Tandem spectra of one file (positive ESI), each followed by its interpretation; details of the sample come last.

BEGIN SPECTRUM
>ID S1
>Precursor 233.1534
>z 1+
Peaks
Mz=133.100 | i=2 | ann=C10H13+
Mz=145.101 | i=3 | ann=C11H13+ (loss of C4H8O2)
Mz=159.080 | i=2 | ann=C11H11O+ (loss of C4H10O)
Mz=159.116 | i=4 | ann=C12H15+ (loss of C3H6O2)
Mz=173.096 | i=3 | ann=C12H13O+ (loss of C3H8O)
Mz=173.132 | i=5 | ann=C13H17+ (loss of C2H4O2)
Mz=177.091 | i=2 | ann=C11H13O2+ (loss of C4H8)
Mz=187.148 | i=5 | ann=C14H19+ (loss of CH2O2)
Mz=191.107 | i=2 | ann=C12H15O2+ (loss of C3H6)
Mz=191.143 | i=2 | ann=C13H19O+ (loss of C2H2O)
Mz=197.132 | i=2 | ann=C15H17+ (loss of 2 H2O)
Mz=201.127 | i=2 | ann=C14H17O+ (loss of CH4O)
Mz=205.120 | i=2
Mz=205.159 | i=2
Mz=215.142 | i=9 | ann=C15H19O+ (loss of H2O)
Mz=215.178 | i=2
Mz=218.108 | i=2
Mz=233.152 | i=100 | ann=C15H21O2+ precursor
END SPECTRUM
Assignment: Composition C15H21O2+; not identified further. Confidence 1.00. RT 9.0 min.

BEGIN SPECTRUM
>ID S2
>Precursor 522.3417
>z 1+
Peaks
Mz=79.054 | i=1 | ann=C6H7+
Mz=93.070 | i=1 | ann=C7H9+
Mz=95.085 | i=1 | ann=C7H11+
Mz=104.106 | i=3 | ann=C5H14NO+
Mz=105.070 | i=1 | ann=C8H9+
Mz=119.085 | i=1 | ann=C9H11+
Mz=121.101 | i=1 | ann=C9H13+
Mz=145.101 | i=1 | ann=C11H13+
Mz=155.070 | i=1 | ann=C8H11O3+
Mz=161.132 | i=1 | ann=C12H17+
Mz=192.122 | i=6 | ann=C8H18NO4+
Mz=248.148 | i=2 | ann=C11H22NO5+
Mz=331.226 | i=1 | ann=C21H31O3+
Mz=522.340 | i=100 | ann=C29H48NO7+ precursor
END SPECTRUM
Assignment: Precursor ion composition C29H48NO7+; no structure assigned. RT 8.6 min.

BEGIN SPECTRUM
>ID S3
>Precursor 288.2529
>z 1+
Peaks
Mz=70.065 | i=3 | ann=C4H8N+
Mz=88.075 | i=70 | ann=C4H10NO+
Mz=89.078 | i=2
Mz=106.086 | i=100 | ann=C4H12NO2+
Mz=107.089 | i=3
Mz=109.101 | i=1
Mz=227.200 | i=47 | ann=C14H27O2+ (loss of C2H7NO)
Mz=228.203 | i=6
Mz=270.242 | i=4 | ann=C16H32NO2+ (loss of H2O)
Mz=288.253 | i=24 | ann=C16H34NO3+ precursor
END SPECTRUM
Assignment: Neutral formula C16H33NO3 ([M+H]+); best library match Lauryl diethanolamide, SMILES CCCCCCCCCCCC(=O)N(CCO)CCO. Chain, branch and double-bond positions are not determined. RT 8.6 min.

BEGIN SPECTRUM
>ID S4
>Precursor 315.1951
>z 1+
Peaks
Mz=131.085 | i=1 | ann=C10H11+
Mz=145.064 | i=1 | ann=C10H9O+
Mz=147.080 | i=2 | ann=C10H11O+
Mz=173.096 | i=1 | ann=C12H13O+
Mz=187.111 | i=77 | ann=C13H15O+
Mz=199.111 | i=4 | ann=C14H15O+
Mz=209.133 | i=1 | ann=C16H17+
Mz=213.127 | i=2 | ann=C15H17O+
Mz=227.143 | i=5 | ann=C16H19O+ (loss of C4H8O2)
Mz=227.178 | i=2 | ann=C17H23+ (loss of C3H4O3)
Mz=251.179 | i=1 | ann=C19H23+ (loss of CH2O2 + H2O)
Mz=269.189 | i=13 | ann=C19H25O+ (loss of CH2O2)
Mz=273.148 | i=2 | ann=C17H21O3+ (loss of C3H6)
Mz=297.185 | i=2
Mz=315.195 | i=100 | ann=C20H27O3+ precursor
END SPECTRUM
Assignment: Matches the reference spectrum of 1,4a-dimethyl-9-oxo-7-propan-2-yl-3,4,10,10a-tetrahydro-2H-phenanthrene-1-carboxylic acid. Formula C20H26O3, ion [M+H]+, structure CC(C)c1ccc2c(c1)C(=O)CC1C(C)(C(=O)O)CCCC21C. RT 9.1 min.

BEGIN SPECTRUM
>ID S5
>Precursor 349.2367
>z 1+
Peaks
Mz=97.101 | i=10 | ann=C7H13+
Mz=117.054 | i=7 | ann=C5H9O3+
Mz=145.101 | i=7 | ann=C11H13+
Mz=159.116 | i=12 | ann=C12H15+
Mz=161.132 | i=9 | ann=C12H17+
Mz=173.132 | i=21 | ann=C13H17+
Mz=183.116 | i=8 | ann=C14H15+
Mz=213.163 | i=12 | ann=C16H21+
Mz=215.179 | i=73 | ann=C16H23+
Mz=216.182 | i=13
Mz=229.194 | i=51 | ann=C17H25+
Mz=230.198 | i=9
Mz=239.179 | i=40 | ann=C18H23+
Mz=240.182 | i=8
Mz=257.189 | i=100 | ann=C18H25O+ (loss of C3H8O3)
Mz=258.192 | i=20
Mz=275.199 | i=8 | ann=C18H27O2+ (loss of C3H6O2)
Mz=349.236 | i=89 | ann=C21H33O4+ precursor
END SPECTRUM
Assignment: Composition C21H33O4+; not identified further. Confidence 1.00. RT 8.7 min.

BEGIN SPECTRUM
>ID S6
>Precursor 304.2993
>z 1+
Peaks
Mz=58.065 | i=1 | ann=C3H8N+
Mz=91.054 | i=7 | ann=C7H7+
Mz=92.057 | i=1
Mz=212.237 | i=12 | ann=C14H30N+ (loss of C7H8)
Mz=213.240 | i=2
Mz=304.299 | i=100 | ann=C21H38N+ precursor
END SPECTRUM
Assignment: Benzododecinium, CCCCCCCCCCCC[N+](C)(C)Cc1ccccc1 or a close isomer (C21H38N, [M]+). Confidence 0.93. RT 8.8 min.
Possible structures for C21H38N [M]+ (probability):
Benzododecinium, CCCCCCCCCCCC[N+](C)(C)Cc1ccccc1: 0.93
none of these: 0.07

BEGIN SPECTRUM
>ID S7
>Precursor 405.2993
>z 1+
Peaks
Mz=79.054 | i=8
Mz=81.070 | i=9 | ann=C6H9+
Mz=91.054 | i=8 | ann=C7H7+
Mz=93.070 | i=8 | ann=C7H9+
Mz=95.085 | i=9 | ann=C7H11+
Mz=119.085 | i=9 | ann=C9H11+
Mz=121.101 | i=8 | ann=C9H13+
Mz=145.101 | i=14 | ann=C11H13+
Mz=147.117 | i=7 | ann=C11H15+
Mz=149.133 | i=10 | ann=C11H17+
Mz=215.179 | i=11 | ann=C16H23+
Mz=309.256 | i=100 | ann=C23H33+ (loss of C2H8O4)
Mz=319.242 | i=10 | ann=C24H31+ (loss of CH10O4)
Mz=337.251 | i=35 | ann=C24H33O+ (loss of CH8O3)
Mz=355.262 | i=66 | ann=C24H35O2+ (loss of CH6O2)
Mz=369.277 | i=28 | ann=C25H37O2+ (loss of 2 H2O)
Mz=373.273 | i=17 | ann=C24H37O3+ (loss of CH4O)
Mz=387.231 | i=8
END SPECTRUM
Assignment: methyl (3alpha)-3-hydroxy-12-oxocholan-24-oate, C25H40O4, [M+H]+, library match (level 2). SMILES COC(=O)CCC(C)C1CCC2C3CCC4CC(O)CCC4(C)C3CC(=O)C12C Isomers are not excluded. Class: Lipids and lipid-like molecules > Steroids and steroid derivatives. RT 9.5 min.

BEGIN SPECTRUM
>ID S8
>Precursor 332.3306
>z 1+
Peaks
Mz=58.065 | i=1 | ann=C3H8N+
Mz=91.054 | i=7 | ann=C7H7+
Mz=240.268 | i=14 | ann=C16H34N+ (loss of C7H8)
Mz=241.271 | i=2
Mz=332.330 | i=100 | ann=C23H42N+ precursor
END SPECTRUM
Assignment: Benzyl-dimethyl-tetradecylammonium, CCCCCCCCCCCCCC[N+](C)(C)Cc1ccccc1 or a close isomer (C23H42N, [M]+). Class: Benzene and substituted derivatives. Confidence 0.95. RT 9.3 min.
Possible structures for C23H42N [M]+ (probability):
Benzyl-dimethyl-tetradecylammonium, CCCCCCCCCCCCCC[N+](C)(C)Cc1ccccc1: 0.95
none of these: 0.05

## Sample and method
Source given for the study: environmental samples
Acquired on: LTQ Orbitrap Elite
Material: seawater or river water
Extract: PPL solid-phase extraction
Setting: surf zone
Site: Imperial Beach
Method: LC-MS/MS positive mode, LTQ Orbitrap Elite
Latitude and longitude as deposited: 32.58 N, 117.13 W
Study: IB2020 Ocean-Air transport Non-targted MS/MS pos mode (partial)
